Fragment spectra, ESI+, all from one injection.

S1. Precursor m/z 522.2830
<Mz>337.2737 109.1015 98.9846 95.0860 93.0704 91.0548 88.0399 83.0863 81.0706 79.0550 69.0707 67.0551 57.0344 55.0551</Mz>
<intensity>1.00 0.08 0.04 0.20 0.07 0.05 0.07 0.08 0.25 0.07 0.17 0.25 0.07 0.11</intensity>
<annotation>"C21H37O3+" "C8H13+" "H4O4P+" "C7H11+" "C7H9+" "C7H7+" "C3H6NO2+" "C6H11+" "C6H9+" "C6H7+" "C5H9+" "C5H7+" "C3H5O+" "C4H7+"</annotation>
Annotation?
The ion is C24H45NO9P+. Energy setting: 27.5.

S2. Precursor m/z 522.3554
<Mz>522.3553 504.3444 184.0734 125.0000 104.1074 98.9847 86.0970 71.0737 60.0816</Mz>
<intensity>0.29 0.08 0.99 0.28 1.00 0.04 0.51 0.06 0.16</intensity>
<annotation>"precursor" "" "C5H15NO4P+" "C2H6O4P+" "C5H14NO+" "" "C5H12N+" "" "C3H10N+"</annotation>
Which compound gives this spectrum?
Lipid: LPC 18:1 (C26H52NO7P, [M+H]+). Double-bond position and branching are not determined. Energy setting: 27.5.

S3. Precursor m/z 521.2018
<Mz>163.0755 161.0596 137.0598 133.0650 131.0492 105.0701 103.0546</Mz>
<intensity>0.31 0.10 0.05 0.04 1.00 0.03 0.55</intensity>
<annotation>"C10H11O2+" "C10H9O2+" "C8H9O2+" "" "C9H7O+" "" "C8H7+"</annotation>
Which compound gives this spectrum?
The ion is C26H33O11+. Energy setting: 27.5.

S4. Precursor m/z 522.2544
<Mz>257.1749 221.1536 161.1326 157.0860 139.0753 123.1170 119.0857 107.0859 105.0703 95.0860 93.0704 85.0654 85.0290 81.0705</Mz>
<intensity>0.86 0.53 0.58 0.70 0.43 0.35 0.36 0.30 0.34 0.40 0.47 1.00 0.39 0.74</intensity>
<annotation>"C14H25O4+" "C14H21O2+" "C12H17+" "C8H13O3+" "C8H11O2+" "C9H15+" "C9H11+" "C8H11+" "C8H9+" "C7H11+" "C7H9+" "C5H9O+" "C4H5O2+" "C6H9+"</annotation>
What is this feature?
Best ion formula, uncertain: C23H40NO12+. Energy setting: 27.5.

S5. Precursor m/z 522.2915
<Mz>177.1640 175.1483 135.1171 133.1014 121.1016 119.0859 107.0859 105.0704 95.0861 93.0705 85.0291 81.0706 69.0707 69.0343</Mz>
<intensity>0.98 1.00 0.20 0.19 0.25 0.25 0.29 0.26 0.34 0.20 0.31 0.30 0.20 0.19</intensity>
<annotation>"C13H21+" "C13H19+" "C10H15+" "C10H13+" "C9H13+" "C9H11+" "C8H11+" "C8H9+" "C7H11+" "C7H9+" "C4H5O2+" "C6H9+" "C5H9+" "C4H5O+"</annotation>
Best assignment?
Ion C24H44NO11+, likely [M+NH4]+ of C24H40O11; structure open. Energy setting: 27.5.

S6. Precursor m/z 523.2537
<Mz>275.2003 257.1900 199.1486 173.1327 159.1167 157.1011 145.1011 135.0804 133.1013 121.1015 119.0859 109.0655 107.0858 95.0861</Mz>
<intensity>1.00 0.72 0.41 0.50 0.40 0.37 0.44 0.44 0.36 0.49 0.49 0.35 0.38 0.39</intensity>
<annotation>"C18H27O2+" "C18H25O+" "C15H19+" "C13H17+" "C12H15+" "C12H13+" "C11H13+" "C9H11O+" "C10H13+" "C9H13+" "C9H11+" "C7H9O+" "C8H11+" "C7H11+"</annotation>
What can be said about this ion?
The ion is C27H39O10+. Energy setting: 27.5.

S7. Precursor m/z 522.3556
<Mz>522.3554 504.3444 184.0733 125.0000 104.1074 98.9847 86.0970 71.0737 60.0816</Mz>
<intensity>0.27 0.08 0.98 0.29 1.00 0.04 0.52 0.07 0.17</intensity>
<annotation>"precursor" "" "C5H15NO4P+" "C2H6O4P+" "C5H14NO+" "H4O4P+" "C5H12N+" "" "C3H10N+"</annotation>
Which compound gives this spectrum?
LPC 18:1, C26H52NO7P, [M+H]+; lysophosphatidylcholine by its class-specific fragments. The chain is known only by its carbons and double bonds. Energy setting: 27.5.

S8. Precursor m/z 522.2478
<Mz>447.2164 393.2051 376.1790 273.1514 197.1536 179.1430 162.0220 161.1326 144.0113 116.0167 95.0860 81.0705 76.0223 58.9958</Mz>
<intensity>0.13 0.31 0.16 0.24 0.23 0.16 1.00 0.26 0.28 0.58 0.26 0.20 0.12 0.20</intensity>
<annotation>"C20H35N2O7S+ loss of C2H5NO2" "C17H33N2O6S+" "C17H30NO6S+" "" "C12H21O2+" "C12H19O+" "C5H8NO3S+" "C12H17+" "C5H6NO2S+" "C4H6NOS+" "C7H11+" "C6H9+" "C2H6NS+" "C2H3S+"</annotation>
Identity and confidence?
Ion C22H40N3O9S+, likely [M+H]+ of C22H39N3O9S; structure open. Energy setting: 27.5.
Candidates for C22H39N3O9S [M+H]+, with the chance of each: NC(CCC(=O)NC(CSC(CCCCCCCCCO)CC(=O)O)C(=O)NCC(=O)O)C(=O)O (in silico) (17%) | not listed (83%)

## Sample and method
Study organism: Taraxacum mongolicum
MS platform: Q Exactive
Project: Reference metabolome of Taraxacum mongolicum, several tissues, redundant spectra removed
